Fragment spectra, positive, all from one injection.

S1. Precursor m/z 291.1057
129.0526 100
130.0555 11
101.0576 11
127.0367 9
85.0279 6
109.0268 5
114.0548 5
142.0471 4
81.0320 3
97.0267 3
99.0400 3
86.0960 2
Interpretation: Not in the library, but it fragments like 2-(3-hydroxy-5-methoxyphenoxy)-6-(hydroxymethyl)oxane-3,4,5-triol (COc1cc(O)cc(OC2OC(CO)C(O)C(O)C2O)c1) offset by -12.0000 = -C. Formula C12H18O8, [M+H]+. The formula is firmer than the structure. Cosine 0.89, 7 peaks. RT 0.7 min.
Assigned peaks: 81.0320 C5H5O+; 85.0279 C4H5O2+; 97.0267 C5H5O2+; 101.0576 C5H9O2+; 109.0268 C6H5O2+; 127.0367 C6H7O3+; 129.0526 C6H9O3+

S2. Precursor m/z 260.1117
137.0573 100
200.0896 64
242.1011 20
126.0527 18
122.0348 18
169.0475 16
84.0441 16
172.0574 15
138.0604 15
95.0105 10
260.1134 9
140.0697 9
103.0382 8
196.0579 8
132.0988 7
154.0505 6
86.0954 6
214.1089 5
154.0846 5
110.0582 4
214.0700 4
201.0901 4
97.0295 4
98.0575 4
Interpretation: Level 4: C11H17NO6 | [M+H]+. RT 0.7 min.
Assigned peaks: 84.0441 C4H6NO+; 86.0954 C5H12N+; 95.0105 C5H3O2+; 103.0382 C4H7O3+; 110.0582 C6H8NO+; 126.0527 C6H8NO2+; 137.0573 C8H9O2+; 140.0697 C7H10NO2+; 154.0846 C8H12NO2+; 169.0475 C8H9O4+ loss of C3H9NO2; 172.0574 C7H10NO4+ loss of C4H8O2; 196.0579 C9H10NO4+ loss of C2H8O2; 200.0896 C9H14NO4+ loss of C2H4O2; 214.0700 C9H12NO5+ loss of C2H6O; 242.1011 C11H16NO5+ loss of H2O

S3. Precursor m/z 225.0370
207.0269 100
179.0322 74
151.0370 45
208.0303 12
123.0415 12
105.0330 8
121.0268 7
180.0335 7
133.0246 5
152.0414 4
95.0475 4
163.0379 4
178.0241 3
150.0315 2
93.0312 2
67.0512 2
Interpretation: Ion C10H9O6+, likely [M+H]+ of C10H8O6; structure open. Estimated probability 0.98. RT 0.8 min.
Assigned peaks: 105.0330 C7H5O+; 121.0268 C7H5O2+; 123.0415 C7H7O2+; 151.0370 C8H7O3+ loss of C2H2O3; 179.0322 C9H7O4+ loss of CH2O2; 207.0269 C10H7O5+ loss of H2O

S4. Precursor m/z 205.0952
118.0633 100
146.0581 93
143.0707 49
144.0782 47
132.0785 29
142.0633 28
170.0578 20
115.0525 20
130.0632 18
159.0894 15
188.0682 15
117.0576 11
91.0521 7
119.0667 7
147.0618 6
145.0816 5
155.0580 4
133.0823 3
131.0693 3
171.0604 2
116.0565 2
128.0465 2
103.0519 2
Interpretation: Tryptophan, C11H12N2O2, [M+H]+, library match (level 2). SMILES NC(Cc1c[nH]c2ccccc12)C(=O)O Isomers are not excluded. Class: Organoheterocyclic compounds > Indoles and derivatives. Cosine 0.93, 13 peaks. RT 0.9 min.
Assigned peaks: 91.0521 C7H7+; 115.0525 C9H7+ loss of C2H6N2O2; 118.0633 C8H8N+ (*c1c[nH]c2ccccc12); 130.0632 C9H8N+ indolylmethyl (quinolinium); 132.0785 C9H10N+ (*Cc1c[nH]c2ccccc12); 142.0633 C10H8N+ loss of CH5NO2; 144.0782 C10H10N+ loss of CH3NO2; 146.0581 C9H8NO+ loss of C2H5NO; 159.0894 C10H11N2+ tryptophan immonium; 170.0578 C11H8NO+ loss of H2O + NH3; 188.0682 C11H10NO2+ loss of NH3

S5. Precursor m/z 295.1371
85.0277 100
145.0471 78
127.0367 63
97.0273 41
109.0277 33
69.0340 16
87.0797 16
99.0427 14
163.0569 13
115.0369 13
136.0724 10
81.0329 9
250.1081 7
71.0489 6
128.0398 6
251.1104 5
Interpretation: Ion C12H23O8+, likely [M+H]+ of C12H22O8; structure open. Estimated probability 0.98. RT 1.6 min.
Assigned peaks: 69.0340 C4H5O+; 71.0489 C4H7O+; 81.0329 C5H5O+; 85.0277 C4H5O2+; 87.0797 C5H11O+; 97.0273 C5H5O2+; 99.0427 C5H7O2+; 109.0277 C6H5O2+; 115.0369 C5H7O3+; 127.0367 C6H7O3+; 145.0471 C6H9O4+; 251.1104 C10H19O7+ loss of C2H4O

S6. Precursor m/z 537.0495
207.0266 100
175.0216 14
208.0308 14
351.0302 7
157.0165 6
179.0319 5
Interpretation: Not annotated. RT 1.9 min.

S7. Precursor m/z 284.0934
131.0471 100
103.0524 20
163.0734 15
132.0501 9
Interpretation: The ion is C13H18NO4S+. Likely class: Carboxylic acids and derivatives. Estimated probability 1.00. RT 2.9 min.
Assigned peaks: 103.0524 C8H7+; 131.0471 C9H7O+; 163.0734 C10H11O2+

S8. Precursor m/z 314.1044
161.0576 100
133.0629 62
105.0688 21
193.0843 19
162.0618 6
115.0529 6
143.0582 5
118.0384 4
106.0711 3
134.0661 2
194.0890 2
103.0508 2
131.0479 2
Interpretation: The ion is C14H20NO5S+. Estimated probability 0.99. RT 3.1 min.
Assigned peaks: 105.0688 C8H9+; 115.0529 C9H7+; 133.0629 C9H9O+; 161.0576 C10H9O2+; 193.0843 C11H13O3+

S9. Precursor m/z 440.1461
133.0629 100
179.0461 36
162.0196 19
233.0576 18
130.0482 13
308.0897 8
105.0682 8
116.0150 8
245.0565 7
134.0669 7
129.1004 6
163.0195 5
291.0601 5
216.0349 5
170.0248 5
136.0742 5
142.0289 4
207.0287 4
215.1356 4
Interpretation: Ion C19H26N3O7S+, likely [M+H]+ of C19H25N3O7S; structure open. Likely class: Carboxylic acids and derivatives. Estimated probability 0.98. RT 3.4 min.
Ranked candidates for C19H25N3O7S [M+H]+: 0.18 O=C(O)CNC(=O)C(CS)NC(=O)CCC(NCC=Cc1ccc(O)cc1)C(=O)O (in silico); 0.13 NC(CCC(=O)NC(CSC(CC=O)c1ccccc1)C(=O)NCC(=O)O)C(=O)O; 0.09 NC(CCC(=O)NC(CSCC=Cc1ccc(O)cc1)C(=O)NCC(=O)O)C(=O)O; 0.60 other
Assigned peaks: 105.0682 C8H9+; 116.0150 C4H6NOS+; 129.1004 C6H13N2O+; 130.0482 C5H8NO3+; 133.0629 C9H9O+; 136.0742 C8H10NO+; 163.0195 C9H7OS+; 170.0248 C7H8NO2S+

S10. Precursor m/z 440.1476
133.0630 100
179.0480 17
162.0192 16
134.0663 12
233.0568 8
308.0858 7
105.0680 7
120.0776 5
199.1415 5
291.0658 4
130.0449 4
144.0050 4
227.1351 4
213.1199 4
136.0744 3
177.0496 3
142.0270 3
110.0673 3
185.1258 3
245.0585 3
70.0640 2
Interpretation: Ion C19H26N3O7S+, likely [M+H]+ of C19H25N3O7S; structure open. Likely class: Carboxylic acids and derivatives. Estimated probability 0.97. RT 3.4 min.
Ranked candidates for C19H25N3O7S [M+H]+: 0.18 O=C(O)CNC(=O)C(CS)NC(=O)CCC(NCC=Cc1ccc(O)cc1)C(=O)O (in silico); 0.13 NC(CCC(=O)NC(CSC(CC=O)c1ccccc1)C(=O)NCC(=O)O)C(=O)O; 0.09 NC(CCC(=O)NC(CSCC=Cc1ccc(O)cc1)C(=O)NCC(=O)O)C(=O)O; 0.60 other
Assigned peaks: 105.0680 C8H9+; 133.0630 C9H9O+; 199.1415 C10H19N2O2+; 291.0658 C15H15O4S+

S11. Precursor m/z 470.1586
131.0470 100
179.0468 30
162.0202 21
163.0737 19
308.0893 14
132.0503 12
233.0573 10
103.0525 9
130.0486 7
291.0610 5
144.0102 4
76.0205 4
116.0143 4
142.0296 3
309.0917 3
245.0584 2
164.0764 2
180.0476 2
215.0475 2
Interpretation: Ion C20H28N3O8S+, likely [M+H]+ of C20H27N3O8S; structure open. Likely class: Carboxylic acids and derivatives. Estimated probability 0.98. RT 3.5 min.
Ranked candidates for C20H27N3O8S [M+H]+: 0.23 COc1cc(C=CCSCC(NC(=O)CCC(N)C(=O)O)C(=O)NCC(=O)O)ccc1O; 0.05 COc1cc(C=CCNC(CCC(=O)NC(CS)C(=O)NCC(=O)O)C(=O)O)ccc1O (in silico); 0.72 other
Assigned peaks: 76.0205 C2H6NS+; 103.0525 C8H7+; 130.0486 C5H8NO3+; 131.0470 C9H7O+; 144.0102 C5H6NO2S+; 162.0202 C5H8NO3S+; 163.0737 C10H11O2+

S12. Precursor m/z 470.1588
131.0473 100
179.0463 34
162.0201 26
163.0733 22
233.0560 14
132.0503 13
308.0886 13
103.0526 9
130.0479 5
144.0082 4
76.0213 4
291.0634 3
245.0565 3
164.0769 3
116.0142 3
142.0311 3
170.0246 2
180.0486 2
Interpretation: Ion C20H28N3O8S+, likely [M+H]+ of C20H27N3O8S; structure open. Likely class: Carboxylic acids and derivatives. Estimated probability 0.99. RT 3.5 min.
Ranked candidates for C20H27N3O8S [M+H]+: 0.23 COc1cc(C=CCSCC(NC(=O)CCC(N)C(=O)O)C(=O)NCC(=O)O)ccc1O; 0.05 COc1cc(C=CCNC(CCC(=O)NC(CS)C(=O)NCC(=O)O)C(=O)O)ccc1O (in silico); 0.72 other
Assigned peaks: 103.0526 C8H7+; 130.0479 C5H8NO3+; 131.0473 C9H7O+; 162.0201 C5H8NO3S+; 163.0733 C10H11O2+

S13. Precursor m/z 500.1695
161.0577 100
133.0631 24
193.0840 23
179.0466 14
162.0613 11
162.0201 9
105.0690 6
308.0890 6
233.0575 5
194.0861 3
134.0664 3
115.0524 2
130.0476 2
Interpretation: Ion C21H30N3O9S+, likely [M+H]+ of C21H29N3O9S; structure open. Likely class: Carboxylic acids and derivatives. Estimated probability 0.99. RT 3.6 min.
Ranked candidates for C21H29N3O9S [M+H]+: 0.43 S-sinapylglutathione, COc1cc(C=CCSCC(NC(=O)CCC(N)C(=O)O)C(=O)NCC(=O)O)cc(OC)c1O; 0.06 sinapyl-glutathione, COc1cc(C=CCNC(CCC(=O)NC(CS)C(=O)NCC(=O)O)C(=O)O)cc(OC)c1O; 0.51 other
Assigned peaks: 105.0690 C8H9+; 133.0631 C9H9O+; 161.0577 C10H9O2+; 162.0201 C5H8NO3S+; 193.0840 C11H13O3+

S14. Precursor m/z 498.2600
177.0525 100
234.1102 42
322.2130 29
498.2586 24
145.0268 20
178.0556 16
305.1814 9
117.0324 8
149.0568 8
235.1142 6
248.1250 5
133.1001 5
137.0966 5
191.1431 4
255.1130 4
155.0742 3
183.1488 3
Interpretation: Level 3: C27H35N3O6 | [M+H]+ | Di-feruloyl-spermidine or isomer | COc1cc(C=CC(=O)NCCCCNCCCNC(=O)C=Cc2ccc(O)c(OC)c2)ccc1O. Class: Phenols. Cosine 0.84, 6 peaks. RT 3.9 min.
Assigned peaks: 145.0268 C9H5O2+; 177.0525 C10H9O3+; 234.1102 C13H16NO3+; 305.1814 C17H25N2O3+; 322.2130 C22H28NO+; 498.2586 C27H36N3O6+ (precursor)

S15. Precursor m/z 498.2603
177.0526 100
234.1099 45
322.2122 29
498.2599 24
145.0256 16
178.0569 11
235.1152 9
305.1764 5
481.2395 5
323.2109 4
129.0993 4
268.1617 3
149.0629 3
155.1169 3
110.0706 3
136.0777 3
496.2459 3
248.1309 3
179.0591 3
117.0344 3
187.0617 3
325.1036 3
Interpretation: Formula C27H35N3O6, ion [M+H]+. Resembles Di-feruloyl-spermidine (COc1cc(C=CC(=O)NCCCCNCCCNC(=O)C=Cc2ccc(O)c(OC)c2)ccc1O) but not peak for peak; possibly an isomer. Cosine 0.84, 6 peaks. RT 4.0 min.
Assigned peaks: 177.0526 C10H9O3+; 234.1099 C13H16NO3+; 322.2122 C22H28NO+; 323.2109 C21H27N2O+; 498.2599 C27H36N3O6+ (precursor)

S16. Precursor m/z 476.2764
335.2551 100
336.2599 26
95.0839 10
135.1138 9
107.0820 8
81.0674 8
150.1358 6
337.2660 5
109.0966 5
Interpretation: lysophosphatidylethanolamine; LPE 18:3; C23H42NO7P; [M+H]+. The chain is known only by its carbons and double bonds. RT 6.4 min.
Assigned peaks: 95.0839 C7H11+; 335.2551 C21H35O3+

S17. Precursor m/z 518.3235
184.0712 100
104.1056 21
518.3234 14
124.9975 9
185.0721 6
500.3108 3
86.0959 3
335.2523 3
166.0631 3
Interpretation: Lipid: LPC 18:3 (C26H48NO7P, [M+H]+). RT 6.5 min.
Assigned peaks: 104.1056 C5H14NO+; 124.9975 C2H6O4P+; 184.0712 C5H15NO4P+; 518.3234 C26H49NO7P+ (precursor)

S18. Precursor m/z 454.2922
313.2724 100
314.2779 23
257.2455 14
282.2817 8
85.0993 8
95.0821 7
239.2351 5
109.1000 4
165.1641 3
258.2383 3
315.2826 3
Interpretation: [M+H]+ of LPE 16:0, C21H44NO7P (rule-based lipid annotation). RT 6.8 min.
Assigned peaks: 85.0993 C6H13+; 239.2351 C16H31O+; 257.2455 C16H33O2+; 313.2724 C19H37O3+

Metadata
Source given for the study: food metagenome
Mass spectrometer: maXis
Material: Cantaloupe_muskmelon_raw
Extract: ethanol-water (19:1)
Method: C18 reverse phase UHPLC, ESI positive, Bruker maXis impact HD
Setting: solid material, frozen
Food category: food_source_plant
Data set: GFOP - Food - Beverage - Data set 1
